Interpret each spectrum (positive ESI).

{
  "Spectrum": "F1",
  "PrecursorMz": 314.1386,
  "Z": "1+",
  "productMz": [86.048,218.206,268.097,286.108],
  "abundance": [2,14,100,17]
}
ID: Best structure, with high confidence: Coumarin 314, CCOC(=O)c1cc2cc3c4c(c2oc1=O)CCCN4CCC3 (C18H19NO4, [M+H]+). (p = 0.98). tR 543 s.
Peaks: 286.108 C16H16NO4+ loss of C2H4 | 268.097 C16H14NO3+ loss of C2H6O
Ranked candidates for C18H19NO4 [M+H]+: Coumarin 314, CCOC(=O)c1cc2cc3c4c(c2oc1=O)CCCN4CCC3, p=0.98 | not listed, p=0.02

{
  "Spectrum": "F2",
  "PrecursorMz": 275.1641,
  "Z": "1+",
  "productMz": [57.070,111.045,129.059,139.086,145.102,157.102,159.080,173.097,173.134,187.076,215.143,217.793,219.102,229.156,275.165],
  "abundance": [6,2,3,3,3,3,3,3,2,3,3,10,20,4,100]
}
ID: Composition C17H23O3+; not identified further. (p = 0.95). tR 548 s.
Peaks: 275.165 C17H23O3+ precursor | 219.102 C13H15O3+ loss of C4H8 | 215.143 C15H19O+ loss of C2H4O2 | 187.076 C12H11O2+ loss of C5H12O | 173.134 C13H17+ | 173.097 C12H13O+ | 157.102 C12H13+ | 145.102 C11H13+ | 111.045 C6H7O2+ | 57.070 C4H9+

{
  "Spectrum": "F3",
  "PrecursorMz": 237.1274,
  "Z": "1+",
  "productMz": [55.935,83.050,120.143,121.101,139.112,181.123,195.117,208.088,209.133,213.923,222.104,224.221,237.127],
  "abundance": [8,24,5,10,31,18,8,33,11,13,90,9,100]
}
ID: Best ion formula, uncertain: C17H17O+. (p = 0.82). tR 558 s.
Peaks: 237.127 C17H17O+ precursor | 222.104 C16H14O+• | 209.133 C16H17+ loss of CO | 208.088 C15H12O+• | 195.117 C15H15+ loss of C2H2O | 121.101 C9H13+ | 83.050 C5H7O+

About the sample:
Source given for the study: environmental samples
Instrument: Q Exactive HF
Preparation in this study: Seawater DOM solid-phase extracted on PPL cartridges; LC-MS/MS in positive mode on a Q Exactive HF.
Extract: PPL solid-phase extraction
Setting: ocean cast 12
Material: seawater dissolved organic matter
Method: LC-MS/MS positive mode, Q Exactive HF
Dataset: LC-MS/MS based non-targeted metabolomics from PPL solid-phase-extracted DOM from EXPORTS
